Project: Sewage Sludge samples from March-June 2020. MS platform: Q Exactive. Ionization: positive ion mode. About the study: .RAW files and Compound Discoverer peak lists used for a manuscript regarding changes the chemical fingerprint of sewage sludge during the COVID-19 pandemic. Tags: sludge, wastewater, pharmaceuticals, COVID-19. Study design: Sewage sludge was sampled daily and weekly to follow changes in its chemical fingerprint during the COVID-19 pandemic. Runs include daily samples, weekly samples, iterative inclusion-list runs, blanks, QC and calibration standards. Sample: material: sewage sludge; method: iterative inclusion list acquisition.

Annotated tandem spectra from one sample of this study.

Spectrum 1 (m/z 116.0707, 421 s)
70.0658	999	C4H8N+ pyrrolinium (proline/pyrrolidine immonium)
74.9317	62
74.9383	89
88.0759	56	C4H10NO+ loss of CO
92.9485	125
93.0371	46
98.0966	41
116.0707	380	precursor
ID: [M+H]+ of C5H9NO2: Proline, O=C(O)C1CCCN1. Likely class: Carboxylic acids and derivatives.
Ranked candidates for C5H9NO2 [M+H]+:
- Proline, O=C(O)C1CCCN1: 0.95
- none of these: 0.05

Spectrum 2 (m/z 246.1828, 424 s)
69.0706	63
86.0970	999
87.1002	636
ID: No confident match or formula.

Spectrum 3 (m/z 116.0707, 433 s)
70.0659	999	C4H8N+ pyrrolinium (proline/pyrrolidine immonium)
70.0738	197
74.9318	47
74.9381	139
92.9489	196
93.0371	72
98.0969	68
110.9584	89
116.0708	310	precursor
ID: [M+H]+ of C5H9NO2: Proline, O=C(O)C1CCCN1.
Ranked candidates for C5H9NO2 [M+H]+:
- Proline, O=C(O)C1CCCN1: 0.96
- none of these: 0.04

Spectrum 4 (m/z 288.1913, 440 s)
72.0815	490	C4H10N+
86.0968	267	C5H12N+
129.1022	999	C6H13N2O+ loss of C7H13NO3
132.1020	160	C6H14NO2+ loss of C7H12N2O2
157.0972	176	C7H13N2O2+ loss of C6H13NO2
ID: C13H26N3O4+; most likely C13H25N3O4 as [M+H]+. No structure assigned. Likely class: Carboxylic acids and derivatives.
Ranked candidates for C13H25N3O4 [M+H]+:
- Gly-Val-Leu, CC(C)CC(NC(=O)C(NC(=O)CN)C(C)C)C(=O)O: 0.32
- Gly-Val-Ile, CCC(C)C(NC(=O)C(NC(=O)CN)C(C)C)C(=O)O: 0.07
- none of these: 0.61

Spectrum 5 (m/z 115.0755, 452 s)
55.0551	51	C4H7+ loss of C2H4O2
55.9352	91
69.0706	999	C5H9+ loss of CH2O2
73.0655	385	C4H9O+ loss of C2H2O
90.9484	62
91.9486	50
97.0652	255	C6H9O+ loss of H2O
115.0756	145	precursor
ID: C6H11O2+; most likely C6H10O2 as [M+H]+. No structure assigned. Likely class: Lactones.
Ranked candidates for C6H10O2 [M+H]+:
- Caprolactone, O=C1CCCCCO1: 0.35
- none of these: 0.65

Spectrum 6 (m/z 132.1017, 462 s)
62.9297	65
69.0706	77	C5H9+ loss of CH5NO2
72.0813	61	C4H10N+ loss of C2H4O2
86.0969	999	C5H12N+ loss of CH2O2
90.9037	245
90.9482	62
108.9138	83
121.9658	64
122.0192	62
126.9243	68
132.1017	63	precursor
ID: Composition C6H14NO2+; not identified further. May be an in-source fragment.

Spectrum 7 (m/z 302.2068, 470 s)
70.0658	103	C4H8N+
72.0815	984	C4H10N+
86.0970	306	C5H12N+
132.1012	65	C6H14NO2+ loss of C8H14N2O2
143.1177	999	C7H15N2O+ loss of C7H13NO3
157.1336	136	C8H17N2O+ loss of C6H11NO3
171.1128	313	C8H15N2O2+ loss of C6H13NO2
185.1280	50	C9H17N2O2+ loss of C5H11NO2
ID: C14H28N3O4+; most likely C14H27N3O4 as [M+H]+. No structure assigned.
Ranked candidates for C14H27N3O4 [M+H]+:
- Ala-Val-Ile, CCC(C)C(NC(=O)C(NC(=O)C(C)N)C(C)C)C(=O)O: 0.18
- Ala-Val-Leu, CC(C)CC(NC(=O)C(NC(=O)C(C)N)C(C)C)C(=O)O: 0.12
- none of these: 0.70

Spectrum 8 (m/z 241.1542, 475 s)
82.0657	307	C5H8N+ loss of C7H13NO3
127.0865	69	C6H11N2O+ loss of C6H10O2
128.0702	107	C6H10NO2+ loss of C6H11NO
149.0526	44
149.0775	57
167.1539	62	C10H19N2+ loss of C2H2O3
177.1389	86	C11H17N2+ loss of CH2O2 + H2O
195.1489	999	C11H19N2O+ loss of CH2O2
241.1544	711	precursor
ID: C12H21N2O3+; most likely C12H20N2O3 as [M+H]+. No structure assigned.
Ranked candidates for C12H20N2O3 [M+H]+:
- CCC(C)C(NC(=O)C1=NCCCC1)C(=O)O (in silico): 0.13
- CC(C)CC(NC(=O)C1=NCCCC1)C(=O)O (in silico): 0.05
- CCC(C)C(NC(=O)C(C)=C1CNC1)C(=O)O: 0.03
- none of these: 0.79

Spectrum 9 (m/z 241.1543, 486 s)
69.0706	53	C5H9+ loss of C7H12N2O3
82.0657	285	C5H8N+ loss of C7H13NO3
86.0970	40	C5H12N+ loss of C7H9NO3
127.0864	88	C6H11N2O+ loss of C6H10O2
128.0704	85	C6H10NO2+ loss of C6H11NO
139.0866	95	C7H11N2O+ loss of C5H10O2
167.1534	119
195.1489	999	C11H19N2O+ loss of CH2O2
241.1542	565	precursor
ID: C12H21N2O3+; most likely C12H20N2O3 as [M+H]+. No structure assigned.
Ranked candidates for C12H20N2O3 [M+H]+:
- CCC(C)C(NC(=O)C1=NCCCC1)C(=O)O (in silico): 0.13
- CC(C)CC(NC(=O)C1=NCCCC1)C(=O)O (in silico): 0.05
- CCC(C)C(NC(=O)C(C)=C1CNC1)C(=O)O: 0.03
- none of these: 0.79

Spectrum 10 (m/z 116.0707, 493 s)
70.0659	999	C4H8N+ pyrrolinium (proline/pyrrolidine immonium)
74.9382	245
92.9486	242
93.0372	121
98.0603	80	C5H8NO+ loss of H2O
98.0966	89
103.0388	66
116.0709	411	precursor
ID: [M+H]+ of C5H9NO2: Proline, O=C(O)C1CCCN1.
Ranked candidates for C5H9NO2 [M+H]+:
- Proline, O=C(O)C1CCCN1: 0.95
- none of these: 0.05

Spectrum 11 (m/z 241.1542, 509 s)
82.0657	315	C5H8N+ loss of C7H13NO3
86.0969	64	C5H12N+ loss of C7H9NO3
128.0706	122	C6H10NO2+ loss of C6H11NO
167.1539	130	C10H19N2+ loss of C2H2O3
195.1489	999	C11H19N2O+ loss of CH2O2
241.1541	761	precursor
ID: C12H21N2O3+; most likely C12H20N2O3 as [M+H]+. No structure assigned.
Ranked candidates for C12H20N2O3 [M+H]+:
- CCC(C)C(NC(=O)C1=NCCCC1)C(=O)O (in silico): 0.13
- CC(C)CC(NC(=O)C1=NCCCC1)C(=O)O (in silico): 0.05
- CCC(C)C(NC(=O)C(C)=C1CNC1)C(=O)O: 0.03
- none of these: 0.79

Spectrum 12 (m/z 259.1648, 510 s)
63.0272	54
68.0565	59
82.0657	405	C5H8N+ loss of C7H15NO4
86.0967	80	C5H12N+ loss of C7H11NO4
93.8948	62
103.1044	60
128.0705	122	C6H10NO2+ loss of C6H13NO2
167.1542	184	C10H19N2+ loss of C2H4O4
170.1782	98
195.1489	999	C11H19N2O+ loss of CH2O2 + H2O
241.1540	694
ID: C12H23N2O4+; most likely C12H22N2O4 as [M+H]+. No structure assigned.

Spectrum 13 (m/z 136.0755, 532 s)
91.0546	999	C7H7+ loss of CH3NO
136.0755	398	precursor
ID: Composition C8H10NO+; not identified further.

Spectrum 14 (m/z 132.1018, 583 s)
62.9298	62
69.0709	41	C5H9+ loss of CH5NO2
72.0815	50	C4H10N+ loss of C2H4O2
86.0970	999	C5H12N+ loss of CH2O2
90.9038	351
90.9483	41
97.0091	58
108.9142	74
121.9662	55
122.0190	70
126.9243	87
132.1017	87	precursor
ID: C6H14NO2+; most likely C6H13NO2 as [M+H]+. No structure assigned.
Ranked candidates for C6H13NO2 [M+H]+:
- Leucine, CC(C)CC(N)C(=O)O: 0.28
- Isoleucine, CCC(C)C(N)C(=O)O: 0.10
- none of these: 0.62

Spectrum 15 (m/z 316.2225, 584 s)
63.0428	45
86.0969	999	C5H12N+
132.1020	131	C6H14NO2+ loss of C9H16N2O2
137.0593	44	C8H9O2+ loss of C7H21N3O2
157.1333	289	C8H17N2O+ loss of C7H13NO3
185.1280	291	C9H17N2O2+ loss of C6H13NO2
203.1387	198	C9H19N2O3+ loss of C6H11NO
316.2247	62	precursor
ID: C15H30N3O4+; most likely C15H29N3O4 as [M+H]+. No structure assigned.
Ranked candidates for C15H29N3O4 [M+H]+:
- Leu-Ala-Leu, CC(C)CC(N)C(=O)NC(C)C(=O)NC(CC(C)C)C(=O)O: 0.13
- none of these: 0.87

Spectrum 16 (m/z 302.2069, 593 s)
86.0970	999	C5H12N+
94.0301	51
103.0111	42
132.1020	158	C6H14NO2+ loss of C8H14N2O2
143.1177	127	C7H15N2O+ loss of C7H13NO3
155.9216	50
170.1801	52
171.1126	95	C8H15N2O2+ loss of C6H13NO2
189.1228	136	C8H17N2O3+ loss of C6H11NO
ID: C14H28N3O4+; most likely C14H27N3O4 as [M+H]+. No structure assigned.
Ranked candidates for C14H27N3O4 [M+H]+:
- CC(C)CC(N)C(=O)NCC(=O)NC(CC(C)C)C(=O)O: 0.13
- Leu-Gly-Ile, CCC(C)C(NC(=O)CNC(=O)C(N)CC(C)C)C(=O)O: 0.08
- Ile-Gly-Leu, CCC(C)C(N)C(=O)NCC(=O)NC(CC(C)C)C(=O)O: 0.07
- Ile-Gly-Ile, CCC(C)C(N)C(=O)NCC(=O)NC(C(=O)O)C(C)CC: 0.05
- none of these: 0.67

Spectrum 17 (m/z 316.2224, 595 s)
58.9905	42
86.0970	999	C5H12N+
132.1020	63	C6H14NO2+ loss of C9H16N2O2
157.1336	528	C8H17N2O+ loss of C7H13NO3
185.1286	263	C9H17N2O2+ loss of C6H13NO2
262.1722	51
ID: C15H30N3O4+; most likely C15H29N3O4 as [M+H]+. No structure assigned.
Ranked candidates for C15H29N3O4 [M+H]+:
- Ala-Ile-Ile, CCC(C)C(NC(=O)C(NC(=O)C(C)N)C(C)CC)C(=O)O: 0.08
- Ala-Ile-Leu, CCC(C)C(NC(=O)C(C)N)C(=O)NC(CC(C)C)C(=O)O: 0.06
- Ala-Leu-Ile, CCC(C)C(NC(=O)C(CC(C)C)NC(=O)C(C)N)C(=O)O: 0.05
- Ala-Leu-Leu, CC(C)CC(NC(=O)C(CC(C)C)NC(=O)C(C)N)C(=O)O: 0.03
- none of these: 0.78

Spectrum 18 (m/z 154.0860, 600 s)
81.0704	53	C6H9+ loss of C2H3NO2
91.0547	100	C7H7+ loss of CH5NO2
108.0810	999	C7H10N+ loss of CH2O2
126.0912	306	C7H12NO+ loss of CO
136.0756	149	C8H10NO+ loss of H2O
148.9771	55
154.0858	701	precursor
ID: Composition C8H12NO2+; not identified further.

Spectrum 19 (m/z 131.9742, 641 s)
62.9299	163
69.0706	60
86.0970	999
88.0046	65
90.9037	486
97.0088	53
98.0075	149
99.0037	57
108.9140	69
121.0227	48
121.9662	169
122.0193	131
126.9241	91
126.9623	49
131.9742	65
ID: No annotation.

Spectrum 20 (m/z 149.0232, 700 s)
57.0420	22
71.0502	30
121.0286	182	C7H5O2+ loss of CO
121.9665	35
149.0232	999	precursor
ID: Composition C8H5O3+; not identified further.
